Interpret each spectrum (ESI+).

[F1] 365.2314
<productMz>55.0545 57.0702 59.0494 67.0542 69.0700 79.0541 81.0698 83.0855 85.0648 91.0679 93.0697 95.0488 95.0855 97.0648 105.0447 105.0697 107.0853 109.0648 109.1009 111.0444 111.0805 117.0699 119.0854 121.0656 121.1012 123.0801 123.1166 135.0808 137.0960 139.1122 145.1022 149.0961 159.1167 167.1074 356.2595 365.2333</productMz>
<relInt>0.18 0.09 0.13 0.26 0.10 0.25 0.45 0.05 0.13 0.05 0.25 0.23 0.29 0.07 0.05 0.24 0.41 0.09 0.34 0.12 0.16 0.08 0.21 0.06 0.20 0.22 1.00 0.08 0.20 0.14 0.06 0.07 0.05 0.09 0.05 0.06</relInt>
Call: Composition C21H33O5+; not identified further. Confidence 0.99. tR 380 s.
Fragment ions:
  365.2333: precursor
  167.1074: C10H15O2+
  159.1167: C12H15+
  149.0961: C10H13O+
  139.1122: C9H15O+
  137.0960: C9H13O+
  135.0808: C9H11O+
  123.1166: C9H15+
  123.0801: C8H11O+
  121.1012: C9H13+
  121.0656: C8H9O+
  119.0854: C9H11+
  117.0699: C9H9+
  111.0805: C7H11O+
  111.0444: C6H7O2+
  109.1009: C8H13+
  109.0648: C7H9O+
  107.0853: C8H11+
  105.0697: C8H9+
  97.0648: C6H9O+
  95.0855: C7H11+
  95.0488: C6H7O+
  93.0697: C7H9+
  85.0648: C5H9O+
  83.0855: C6H11+
  81.0698: C6H9+
  79.0541: C6H7+
  69.0700: C5H9+
  67.0542: C5H7+
  59.0494: C3H7O+
  57.0702: C4H9+
  55.0545: C4H7+

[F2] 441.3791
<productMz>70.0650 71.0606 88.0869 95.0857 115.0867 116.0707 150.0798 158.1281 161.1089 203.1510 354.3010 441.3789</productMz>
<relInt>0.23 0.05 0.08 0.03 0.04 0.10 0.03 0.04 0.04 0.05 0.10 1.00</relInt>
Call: Likely formula C24H48N4O3 ([M+H]+, ion C24H49N4O3+). Likely class: Carboxylic acids and derivatives. Confidence 0.96. tR 418 s.
Chance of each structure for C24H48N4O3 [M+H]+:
  CCCCCCCCCCCCCCCC(=O)NC(CCCN=C(N)N(C)C)C(=O)O (in silico): 0.17
  something else: 0.83
Fragment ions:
  441.3789: precursor
  354.3010: C21H40NO3+ loss of C3H9N3
  158.1281: C7H16N3O+
  116.0707: C5H10NO2+
  115.0867: C5H11N2O+
  95.0857: C7H11+
  88.0869: C3H10N3+
  71.0606: C3H7N2+
  70.0650: C4H8N+

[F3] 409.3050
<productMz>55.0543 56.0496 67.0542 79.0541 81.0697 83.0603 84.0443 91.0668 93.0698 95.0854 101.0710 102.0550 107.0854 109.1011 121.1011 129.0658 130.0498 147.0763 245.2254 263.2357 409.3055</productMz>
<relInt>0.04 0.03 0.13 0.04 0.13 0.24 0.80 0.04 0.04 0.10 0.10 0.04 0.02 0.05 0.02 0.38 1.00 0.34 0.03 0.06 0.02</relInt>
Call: Composition C23H41N2O4+; not identified further. Likely class: Carboxylic acids and derivatives. Confidence 1.00. tR 458 s.
Fragment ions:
  409.3055: precursor
  263.2357: C18H31O+
  147.0763: C5H11N2O3+
  130.0498: C5H8NO3+
  129.0658: C5H9N2O2+
  109.1011: C8H13+
  101.0710: C4H9N2O+
  95.0854: C7H11+
  84.0443: C4H6NO+
  83.0603: C4H7N2+
  81.0697: C6H9+
  67.0542: C5H7+
  55.0543: C4H7+

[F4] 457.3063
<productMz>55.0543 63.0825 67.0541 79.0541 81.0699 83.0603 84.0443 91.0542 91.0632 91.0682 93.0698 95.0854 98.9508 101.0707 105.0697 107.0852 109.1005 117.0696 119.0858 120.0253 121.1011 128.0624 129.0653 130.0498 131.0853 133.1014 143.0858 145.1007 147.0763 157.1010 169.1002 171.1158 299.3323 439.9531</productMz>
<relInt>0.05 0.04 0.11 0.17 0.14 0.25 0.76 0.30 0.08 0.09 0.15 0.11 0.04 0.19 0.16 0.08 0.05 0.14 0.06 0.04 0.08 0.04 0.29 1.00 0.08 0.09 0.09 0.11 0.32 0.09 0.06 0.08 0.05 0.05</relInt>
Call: Likely formula C27H40N2O4 ([M+H]+, ion C27H41N2O4+). Likely class: Carboxylic acids and derivatives. Confidence 0.93. tR 457 s.
Fragment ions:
  171.1158: C13H15+
  169.1002: C13H13+
  157.1010: C12H13+
  147.0763: C5H11N2O3+
  145.1007: C11H13+
  143.0858: C11H11+
  133.1014: C10H13+
  131.0853: C10H11+
  130.0498: C5H8NO3+
  129.0653: C5H9N2O2+
  121.1011: C9H13+
  119.0858: C9H11+
  117.0696: C9H9+
  109.1005: C8H13+
  107.0852: C8H11+
  105.0697: C8H9+
  101.0707: C4H9N2O+
  95.0854: C7H11+
  93.0698: C7H9+
  91.0542: C7H7+
  84.0443: C4H6NO+
  83.0603: C4H7N2+
  81.0699: C6H9+
  79.0541: C6H7+
  67.0541: C5H7+
  55.0543: C4H7+

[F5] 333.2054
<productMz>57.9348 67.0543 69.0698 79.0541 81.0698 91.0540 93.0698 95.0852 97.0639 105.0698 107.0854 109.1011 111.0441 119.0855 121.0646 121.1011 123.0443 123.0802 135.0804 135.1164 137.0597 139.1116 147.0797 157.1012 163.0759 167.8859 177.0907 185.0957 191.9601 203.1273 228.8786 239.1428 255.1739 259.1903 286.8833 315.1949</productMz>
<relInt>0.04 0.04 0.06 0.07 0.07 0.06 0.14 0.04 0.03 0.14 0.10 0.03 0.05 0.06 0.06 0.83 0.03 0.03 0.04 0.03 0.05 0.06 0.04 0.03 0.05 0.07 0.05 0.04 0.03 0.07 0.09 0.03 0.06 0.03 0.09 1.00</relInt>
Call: Composition C20H29O4+; not identified further. Confidence 0.99. tR 405 s.
Fragment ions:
  315.1949: C20H27O3+ loss of H2O
  255.1739: C18H23O+ loss of C2H6O3
  203.1273: C10H19O4+
  177.0907: C11H13O2+
  163.0759: C10H11O2+
  147.0797: C10H11O+
  139.1116: C9H15O+
  137.0597: C8H9O2+
  135.0804: C9H11O+
  121.1011: C9H13+
  121.0646: C8H9O+
  119.0855: C9H11+
  111.0441: C6H7O2+
  107.0854: C8H11+
  105.0698: C8H9+
  93.0698: C7H9+
  91.0540: C7H7+
  81.0698: C6H9+
  79.0541: C6H7+
  69.0698: C5H9+

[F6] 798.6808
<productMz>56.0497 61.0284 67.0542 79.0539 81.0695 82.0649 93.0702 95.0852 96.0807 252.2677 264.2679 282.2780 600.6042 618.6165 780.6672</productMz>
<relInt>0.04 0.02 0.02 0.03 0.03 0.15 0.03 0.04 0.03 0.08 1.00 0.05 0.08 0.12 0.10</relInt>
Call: Head-group and chain ions give hexosylceramide: HexCer 18:1;O2/23:0, C47H91NO8, [M+H]+. tR 552 s.
Fragment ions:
  780.6672: C47H90NO7+ loss of H2O
  618.6165: C41H80NO2+
  282.2780: C18H36NO+
  264.2679: C18H34N+
  252.2677: C17H34N+
  82.0649: C5H8N+
  56.0497: C3H6N+

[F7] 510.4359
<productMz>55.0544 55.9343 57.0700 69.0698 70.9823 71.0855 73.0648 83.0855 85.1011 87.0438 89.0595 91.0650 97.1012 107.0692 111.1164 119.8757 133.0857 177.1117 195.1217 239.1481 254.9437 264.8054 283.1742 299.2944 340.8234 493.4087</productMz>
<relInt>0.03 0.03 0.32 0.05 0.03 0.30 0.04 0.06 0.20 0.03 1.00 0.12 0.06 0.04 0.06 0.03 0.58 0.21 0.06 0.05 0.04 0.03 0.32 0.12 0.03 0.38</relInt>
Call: Likely formula C27H56O7 ([M+NH4]+, ion C27H60NO7+). Likely class: Organooxygen compounds. Confidence 0.95. tR 547 s.
Chance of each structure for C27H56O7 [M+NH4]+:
  CCCCCCCCCCCCCCCOCCOCCOCCOCCOCCOCCO: 0.50
  something else: 0.50
Fragment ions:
  493.4087: C27H57O7+ loss of NH3
  283.1742: C12H27O7+
  239.1481: C10H23O6+
  195.1217: C8H19O5+
  111.1164: C8H15+
  97.1012: C7H13+
  85.1011: C6H13+
  83.0855: C6H11+
  73.0648: C4H9O+
  71.0855: C5H11+
  69.0698: C5H9+
  57.0700: C4H9+

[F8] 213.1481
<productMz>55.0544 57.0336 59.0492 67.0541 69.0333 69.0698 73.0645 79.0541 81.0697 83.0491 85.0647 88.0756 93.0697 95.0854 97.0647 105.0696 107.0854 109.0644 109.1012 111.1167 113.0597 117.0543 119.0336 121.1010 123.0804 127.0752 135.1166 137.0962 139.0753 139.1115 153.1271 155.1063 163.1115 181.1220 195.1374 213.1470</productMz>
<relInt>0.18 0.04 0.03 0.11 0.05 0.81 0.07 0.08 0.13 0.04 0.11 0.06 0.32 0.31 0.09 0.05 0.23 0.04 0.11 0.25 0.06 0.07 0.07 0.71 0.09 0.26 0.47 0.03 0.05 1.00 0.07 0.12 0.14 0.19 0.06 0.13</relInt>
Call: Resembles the [M+H-H2O]+ spectrum of 2-[(2R,5S)-5-[(2S)-2-hydroxybutyl]oxolan-2-yl]propanoic acid (CCC(O)CC1CCC(C(C)C(=O)O)O1, m/z 199.1329); the precursor differs by +CH2. That gives C12H21O3+. Suggests one more CH2 (methylated form or homolog). The link is tentative. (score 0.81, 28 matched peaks). tR 312 s.
Fragment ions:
  213.1470: precursor
  195.1374: C12H19O2+ loss of H2O
  181.1220: C11H17O2+ loss of CH4O
  163.1115: C11H15O+ loss of CH6O2
  153.1271: C10H17O+ loss of C2H4O2
  139.1115: C9H15O+ loss of C3H6O2
  139.0753: C8H11O2+ loss of C4H10O
  137.0962: C9H13O+ loss of C3H8O2
  135.1166: C10H15+ loss of C2H6O3
  121.1010: C9H13+ loss of C3H8O3
  111.1167: C8H15+
  109.1012: C8H13+
  109.0644: C7H9O+
  107.0854: C8H11+
  105.0696: C8H9+
  97.0647: C6H9O+
  95.0854: C7H11+
  93.0697: C7H9+
  85.0647: C5H9O+
  83.0491: C5H7O+
  81.0697: C6H9+
  79.0541: C6H7+
  69.0698: C5H9+
  69.0333: C4H5O+
  67.0541: C5H7+
  57.0336: C3H5O+
  55.0544: C4H7+

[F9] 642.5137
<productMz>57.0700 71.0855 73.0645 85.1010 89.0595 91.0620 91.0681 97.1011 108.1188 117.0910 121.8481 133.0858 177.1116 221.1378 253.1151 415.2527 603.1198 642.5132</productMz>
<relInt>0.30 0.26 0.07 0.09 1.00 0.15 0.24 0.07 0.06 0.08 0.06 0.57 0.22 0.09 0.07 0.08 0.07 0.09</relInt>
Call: Likely formula C33H68O10 ([M+NH4]+, ion C33H72NO10+). Likely class: Organooxygen compounds. Confidence 0.94. tR 545 s.
Chance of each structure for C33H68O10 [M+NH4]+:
  CCCCCCCCCCCCCCCOCCOCCOCCOCCOCCOCCOCCOCCOCCO: 0.30
  something else: 0.70
Fragment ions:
  642.5132: precursor
  415.2527: C18H39O10+
  221.1378: C10H21O5+
  177.1116: C8H17O4+
  133.0858: C6H13O3+
  117.0910: C6H13O2+
  97.1011: C7H13+
  89.0595: C4H9O2+
  85.1010: C6H13+
  73.0645: C4H9O+
  71.0855: C5H11+
  57.0700: C4H9+

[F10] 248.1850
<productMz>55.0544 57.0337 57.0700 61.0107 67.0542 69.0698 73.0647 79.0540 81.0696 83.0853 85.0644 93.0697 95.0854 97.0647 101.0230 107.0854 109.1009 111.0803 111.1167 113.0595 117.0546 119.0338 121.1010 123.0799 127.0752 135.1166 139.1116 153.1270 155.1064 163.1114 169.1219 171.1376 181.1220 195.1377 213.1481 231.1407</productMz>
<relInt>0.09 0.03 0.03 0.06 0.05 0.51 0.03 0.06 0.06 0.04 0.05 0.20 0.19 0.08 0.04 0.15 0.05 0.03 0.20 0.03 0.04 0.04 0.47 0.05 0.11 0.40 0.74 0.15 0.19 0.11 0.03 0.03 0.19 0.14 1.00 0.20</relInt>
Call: Likely formula C12H22O4 ([M+NH4]+, ion C12H26NO4+). Confidence 0.98. tR 312 s.
Fragment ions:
  213.1481: C12H21O3+ loss of H2O + NH3
  195.1377: C12H19O2+ loss of 2 H2O + NH3
  181.1220: C11H17O2+ loss of CH9NO2
  163.1114: C11H15O+ loss of CH11NO3
  155.1064: C9H15O2+ loss of C3H11NO2
  153.1270: C10H17O+ loss of C2H9NO3
  139.1116: C9H15O+
  135.1166: C10H15+
  127.0752: C7H11O2+
  123.0799: C8H11O+
  121.1010: C9H13+
  119.0338: C4H7O4+
  117.0546: C5H9O3+
  111.1167: C8H15+
  109.1009: C8H13+
  107.0854: C8H11+
  101.0230: C4H5O3+
  97.0647: C6H9O+
  95.0854: C7H11+
  93.0697: C7H9+
  85.0644: C5H9O+
  83.0853: C6H11+
  81.0696: C6H9+
  79.0540: C6H7+
  69.0698: C5H9+
  67.0542: C5H7+
  55.0544: C4H7+

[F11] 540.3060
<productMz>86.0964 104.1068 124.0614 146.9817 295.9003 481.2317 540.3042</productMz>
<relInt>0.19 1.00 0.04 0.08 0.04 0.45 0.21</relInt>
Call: Composition C26H48NNaO7P+; not identified further. Likely class: Glycerophospholipids. Another ion of the same compound would help confirm this. Confidence 0.95. tR 424 s.
Fragment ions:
  540.3042: precursor
  481.2317: C23H39NaO7P+ loss of C3H9N
  146.9817: C2H5NaO4P+
  104.1068: C5H14NO+
  86.0964: C5H12N+

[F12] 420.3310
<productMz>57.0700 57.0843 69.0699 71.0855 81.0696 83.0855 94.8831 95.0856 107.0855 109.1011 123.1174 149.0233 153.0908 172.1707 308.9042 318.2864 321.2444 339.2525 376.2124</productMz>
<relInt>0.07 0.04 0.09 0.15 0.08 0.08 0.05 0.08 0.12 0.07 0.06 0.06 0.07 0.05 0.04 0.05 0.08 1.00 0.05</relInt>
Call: Composition C22H46NO6+; not identified further. Likely class: Fatty Acyls. Confidence 0.92. tR 344 s.
Fragment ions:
  339.2525: C20H35O4+ loss of C2H11NO2
  153.0908: C9H13O2+
  123.1174: C9H15+
  109.1011: C8H13+
  107.0855: C8H11+
  95.0856: C7H11+
  83.0855: C6H11+
  81.0696: C6H9+
  71.0855: C5H11+
  69.0699: C5H9+
  57.0700: C4H9+

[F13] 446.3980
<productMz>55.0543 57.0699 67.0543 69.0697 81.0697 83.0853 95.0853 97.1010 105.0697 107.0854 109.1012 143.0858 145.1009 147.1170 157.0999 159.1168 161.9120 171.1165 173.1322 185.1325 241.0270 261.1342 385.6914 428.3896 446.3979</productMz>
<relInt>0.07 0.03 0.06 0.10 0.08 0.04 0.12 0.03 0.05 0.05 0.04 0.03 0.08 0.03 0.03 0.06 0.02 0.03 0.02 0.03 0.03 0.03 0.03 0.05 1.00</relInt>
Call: Best ion formula, uncertain: C29H52NO2+. Confidence 0.77. tR 340 s.
Fragment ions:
  446.3979: precursor
  428.3896: C29H50NO+ loss of H2O
  185.1325: C14H17+
  173.1322: C13H17+
  171.1165: C13H15+
  159.1168: C12H15+
  147.1170: C11H15+
  145.1009: C11H13+
  143.0858: C11H11+
  109.1012: C8H13+
  107.0854: C8H11+
  105.0697: C8H9+
  97.1010: C7H13+
  95.0853: C7H11+
  83.0853: C6H11+
  81.0697: C6H9+
  69.0697: C5H9+
  67.0543: C5H7+
  57.0699: C4H9+
  55.0543: C4H7+

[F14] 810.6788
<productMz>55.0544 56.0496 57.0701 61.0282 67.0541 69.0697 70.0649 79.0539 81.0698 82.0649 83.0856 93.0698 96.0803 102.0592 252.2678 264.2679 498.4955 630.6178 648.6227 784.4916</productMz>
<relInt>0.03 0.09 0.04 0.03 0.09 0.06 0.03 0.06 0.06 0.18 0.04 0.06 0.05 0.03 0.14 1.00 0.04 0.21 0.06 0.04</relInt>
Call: Head-group and chain ions give hexosylceramide: HexCer 18:1;O2/24:1, C48H91NO8, [M+H]+. tR 589 s.
Fragment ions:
  630.6178: C42H80NO2+
  264.2679: C18H34N+
  252.2678: C17H34N+
  96.0803: C6H10N+
  93.0698: C7H9+
  82.0649: C5H8N+
  81.0698: C6H9+
  79.0539: C6H7+
  69.0697: C5H9+
  67.0541: C5H7+
  56.0496: C3H6N+

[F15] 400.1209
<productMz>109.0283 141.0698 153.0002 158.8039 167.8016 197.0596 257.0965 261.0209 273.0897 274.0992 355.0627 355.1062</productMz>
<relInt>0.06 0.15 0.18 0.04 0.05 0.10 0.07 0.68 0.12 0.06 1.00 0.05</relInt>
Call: Best ion formula, uncertain: C21H22NO5S+. Confidence 0.77. tR 279 s.
Fragment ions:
  355.0627: C19H15O5S+ loss of C2H7N
  273.0897: C19H13O2+
  261.0209: C13H9O4S+
  257.0965: C19H13O+
  197.0596: C13H9O2+
  153.0002: C7H5O2S+
  141.0698: C11H9+
  109.0283: C6H5O2+

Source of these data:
Organism or sample type: Mus musculus
Instrument: Q Exactive
Preparation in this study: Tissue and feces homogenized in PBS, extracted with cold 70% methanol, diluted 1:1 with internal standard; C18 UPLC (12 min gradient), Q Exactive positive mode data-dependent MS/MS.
Genotype: wild type
Extract: 70% methanol
Material: liver
Data set: BAAT knockout mouse metabolome
MassIVE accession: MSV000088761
